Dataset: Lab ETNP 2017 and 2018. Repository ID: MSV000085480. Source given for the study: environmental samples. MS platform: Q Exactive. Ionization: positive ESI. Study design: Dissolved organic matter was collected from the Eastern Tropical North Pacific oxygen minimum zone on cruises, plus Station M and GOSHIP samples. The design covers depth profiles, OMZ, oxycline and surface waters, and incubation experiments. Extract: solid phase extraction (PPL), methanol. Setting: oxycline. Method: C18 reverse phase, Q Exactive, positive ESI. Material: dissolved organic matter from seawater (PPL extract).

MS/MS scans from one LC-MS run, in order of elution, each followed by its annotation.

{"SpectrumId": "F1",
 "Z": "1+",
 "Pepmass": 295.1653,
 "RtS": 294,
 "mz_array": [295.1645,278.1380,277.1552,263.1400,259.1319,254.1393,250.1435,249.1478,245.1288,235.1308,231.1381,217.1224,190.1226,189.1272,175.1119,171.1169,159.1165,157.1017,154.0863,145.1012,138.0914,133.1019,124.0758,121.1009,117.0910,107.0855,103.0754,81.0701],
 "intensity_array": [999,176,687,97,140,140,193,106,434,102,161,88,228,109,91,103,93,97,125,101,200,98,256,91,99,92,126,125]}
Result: Tentative composition C15H23N2O4+.
Fragment ions: 81.0701: C6H9+ | 103.0754: C5H11O2+ | 107.0855: C8H11+ | 117.0910: C6H13O2+ | 121.1009: C9H13+ | 124.0758: C7H10NO+ | 133.1019: C10H13+ | 138.0914: C8H12NO+ | 145.1012: C11H13+ | 154.0863: C8H12NO2+ | 157.1017: C12H13+ | 159.1165: C12H15+ | 171.1169: C13H15+ | 175.1119: C12H15O+ | 189.1272: C13H17O+ | 190.1226: C12H16NO+ | 217.1224: C14H17O2+ loss of CH6N2O2 | 245.1288: C14H17N2O2+ loss of CH6O2 | 250.1435: C14H20NO3+ loss of CH3NO | 254.1393: C13H20NO4+ loss of C2H3N | 263.1400: C14H19N2O3+ loss of CH4O | 277.1552: C15H21N2O3+ loss of H2O | 278.1380: C15H20NO4+ loss of NH3 | 295.1645: C15H23N2O4+ (precursor)

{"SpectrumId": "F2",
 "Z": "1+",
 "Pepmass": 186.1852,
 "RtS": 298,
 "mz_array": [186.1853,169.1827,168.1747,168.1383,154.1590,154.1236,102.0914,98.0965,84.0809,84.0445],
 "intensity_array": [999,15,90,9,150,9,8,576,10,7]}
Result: C11H24NO+; most likely C11H23NO as [M+H]+. No structure assigned.
Fragment ions: 98.0965: C6H12N+ loss of C5H12O | 154.1590: C10H20N+ loss of CH4O | 168.1747: C11H22N+ loss of H2O | 186.1853: C11H24NO+ (precursor)
Candidates for C11H23NO [M+H]+, with the chance of each: 1-hexyl-1-oxidopiperidin-1-ium, CCCCCC[N+]1([O-])CCCCC1 0.29 | not listed 0.71

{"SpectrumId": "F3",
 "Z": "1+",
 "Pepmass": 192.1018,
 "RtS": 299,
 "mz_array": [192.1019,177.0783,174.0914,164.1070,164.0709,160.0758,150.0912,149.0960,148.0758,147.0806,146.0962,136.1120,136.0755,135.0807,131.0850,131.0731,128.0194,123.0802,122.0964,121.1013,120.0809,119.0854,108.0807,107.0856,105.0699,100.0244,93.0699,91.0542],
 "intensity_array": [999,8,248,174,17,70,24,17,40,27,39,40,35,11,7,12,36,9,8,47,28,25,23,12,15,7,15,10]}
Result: Composition C11H14NO2+; not identified further.
Fragment ions: 91.0542: C7H7+ | 93.0699: C7H9+ loss of C4H5NO2 | 105.0699: C8H9+ loss of C3H5NO2 | 107.0856: C8H11+ loss of C3H3NO2 | 108.0807: C7H10N+ loss of C4H4O2 | 119.0854: C9H11+ loss of C2H3NO2 | 120.0809: C8H10N+ loss of C3H4O2 | 121.1013: C9H13+ loss of C2HNO2 | 135.0807: C9H11O+ loss of C2H3NO | 136.0755: C8H10NO+ loss of C3H4O | 136.1120: C9H14N+ loss of C2O2 | 146.0962: C10H12N+ loss of CH2O2 | 147.0806: C10H11O+ loss of CH3NO | 148.0758: C9H10NO+ loss of C2H4O | 149.0960: C10H13O+ loss of HNCO | 150.0912: C9H12NO+ loss of C2H2O | 160.0758: C10H10NO+ loss of CH4O | 164.0709: C9H10NO2+ loss of C2H4 | 164.1070: C10H14NO+ loss of CO | 174.0914: C11H12NO+ loss of H2O | 192.1019: C11H14NO2+ (precursor)

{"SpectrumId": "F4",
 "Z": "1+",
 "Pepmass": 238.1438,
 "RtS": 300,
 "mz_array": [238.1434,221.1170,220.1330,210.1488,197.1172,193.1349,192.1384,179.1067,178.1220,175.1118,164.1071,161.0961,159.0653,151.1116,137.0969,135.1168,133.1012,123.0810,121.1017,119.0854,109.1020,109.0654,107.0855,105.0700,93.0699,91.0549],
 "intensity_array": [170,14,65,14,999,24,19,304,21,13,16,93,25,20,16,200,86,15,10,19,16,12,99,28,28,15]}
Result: Composition C13H20NO3+; not identified further.
Fragment ions: 107.0855: C8H11+ | 133.1012: C10H13+ | 135.1168: C10H15+ | 161.0961: C11H13O+ loss of C2H7NO2 | 179.1067: C11H15O2+ loss of C2H5NO | 197.1172: C11H17O3+ loss of C2H3N | 220.1330: C13H18NO2+ loss of H2O | 238.1434: C13H20NO3+ (precursor)

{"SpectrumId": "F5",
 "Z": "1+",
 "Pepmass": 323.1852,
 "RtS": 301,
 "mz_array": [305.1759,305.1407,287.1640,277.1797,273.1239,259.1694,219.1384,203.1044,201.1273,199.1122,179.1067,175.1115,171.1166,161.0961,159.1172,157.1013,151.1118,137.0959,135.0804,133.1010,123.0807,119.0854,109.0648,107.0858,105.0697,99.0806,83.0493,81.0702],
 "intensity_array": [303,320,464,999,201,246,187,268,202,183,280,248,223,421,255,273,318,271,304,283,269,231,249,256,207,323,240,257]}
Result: Composition C18H27O5+; not identified further.
Fragment ions: 81.0702: C6H9+ | 83.0493: C5H7O+ | 99.0806: C6H11O+ | 105.0697: C8H9+ | 107.0858: C8H11+ | 109.0648: C7H9O+ | 119.0854: C9H11+ | 123.0807: C8H11O+ | 133.1010: C10H13+ | 135.0804: C9H11O+ | 137.0959: C9H13O+ | 151.1118: C10H15O+ | 157.1013: C12H13+ | 159.1172: C12H15+ | 161.0961: C11H13O+ | 171.1166: C13H15+ | 175.1115: C12H15O+ | 179.1067: C11H15O2+ | 201.1273: C14H17O+ | 219.1384: C14H19O2+ | 259.1694: C17H23O2+ loss of CH2O2 + H2O | 277.1797: C17H25O3+ loss of CH2O2 | 287.1640: C18H23O3+ loss of 2 H2O | 305.1759: C18H25O4+ loss of H2O

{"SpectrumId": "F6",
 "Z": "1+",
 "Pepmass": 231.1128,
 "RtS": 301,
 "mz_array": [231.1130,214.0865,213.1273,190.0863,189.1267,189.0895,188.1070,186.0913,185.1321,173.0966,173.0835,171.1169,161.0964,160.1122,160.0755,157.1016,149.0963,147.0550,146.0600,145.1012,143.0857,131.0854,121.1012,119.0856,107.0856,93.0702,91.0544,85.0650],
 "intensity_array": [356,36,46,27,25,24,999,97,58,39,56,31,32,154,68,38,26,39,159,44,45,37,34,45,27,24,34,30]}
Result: C13H15N2O2+; most likely C13H14N2O2 as [M+H]+. No structure assigned.
Fragment ions: 119.0856: C9H11+ | 143.0857: C11H11+ loss of C2H4N2O2 | 145.1012: C11H13+ loss of C2H2N2O2 | 146.0600: C9H8NO+ loss of C4H7NO | 160.0755: C10H10NO+ loss of C3H5NO | 160.1122: C11H14N+ loss of C2HNO2 | 186.0913: C12H12NO+ loss of CH3NO | 188.1070: C12H14NO+ loss of HNCO | 231.1130: C13H15N2O2+ (precursor)

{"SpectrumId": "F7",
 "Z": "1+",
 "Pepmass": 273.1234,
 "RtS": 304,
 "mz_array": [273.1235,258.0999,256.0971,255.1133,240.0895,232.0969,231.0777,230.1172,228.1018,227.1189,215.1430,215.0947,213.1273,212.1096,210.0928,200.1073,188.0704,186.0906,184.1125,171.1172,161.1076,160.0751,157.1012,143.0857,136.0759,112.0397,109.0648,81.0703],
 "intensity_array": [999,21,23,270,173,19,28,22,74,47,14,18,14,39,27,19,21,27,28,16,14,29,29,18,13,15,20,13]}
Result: Composition C15H17N2O3+; not identified further.
Fragment ions: 81.0703: C6H9+ | 109.0648: C7H9O+ | 112.0397: C5H6NO2+ | 136.0759: C8H10NO+ | 143.0857: C11H11+ | 157.1012: C12H13+ | 160.0751: C10H10NO+ | 161.1076: C10H13N2+ | 171.1172: C13H15+ | 184.1125: C13H14N+ loss of C2H3NO3 | 186.0906: C12H12NO+ loss of C3H5NO2 | 188.0704: C11H10NO2+ loss of C4H7NO | 200.1073: C13H14NO+ loss of C2H3NO2 | 227.1189: C14H15N2O+ loss of CH2O2 | 228.1018: C14H14NO2+ loss of CH3NO | 230.1172: C14H16NO2+ loss of HNCO | 232.0969: C13H14NO3+ loss of C2H3N | 240.0895: C14H12N2O2+• | 255.1133: C15H15N2O2+ loss of H2O | 256.0971: C15H14NO3+ loss of NH3 | 273.1235: C15H17N2O3+ (precursor)

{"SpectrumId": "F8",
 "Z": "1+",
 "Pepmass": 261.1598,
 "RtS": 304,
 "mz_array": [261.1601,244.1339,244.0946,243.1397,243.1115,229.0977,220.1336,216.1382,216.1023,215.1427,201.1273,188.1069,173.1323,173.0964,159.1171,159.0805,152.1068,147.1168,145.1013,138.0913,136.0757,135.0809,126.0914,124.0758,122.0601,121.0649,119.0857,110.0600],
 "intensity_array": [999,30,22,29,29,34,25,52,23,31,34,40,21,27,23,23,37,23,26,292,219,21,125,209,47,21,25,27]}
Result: Composition C15H21N2O2+; not identified further.
Fragment ions: 110.0600: C6H8NO+ | 119.0857: C9H11+ | 121.0649: C8H9O+ | 122.0601: C7H8NO+ | 124.0758: C7H10NO+ | 126.0914: C7H12NO+ | 135.0809: C9H11O+ | 136.0757: C8H10NO+ | 138.0913: C8H12NO+ | 145.1013: C11H13+ | 147.1168: C11H15+ | 152.1068: C9H14NO+ | 159.0805: C11H11O+ | 159.1171: C12H15+ | 173.0964: C12H13O+ loss of C3H8N2O | 173.1323: C13H17+ loss of C2H4N2O2 | 188.1069: C12H14NO+ loss of C3H7NO | 201.1273: C14H17O+ loss of CH4N2O | 216.1023: C13H14NO2+ loss of C2H7N | 216.1382: C14H18NO+ loss of CH3NO | 220.1336: C13H18NO2+ loss of C2H3N | 244.1339: C15H18NO2+ loss of NH3 | 261.1601: C15H21N2O2+ (precursor)
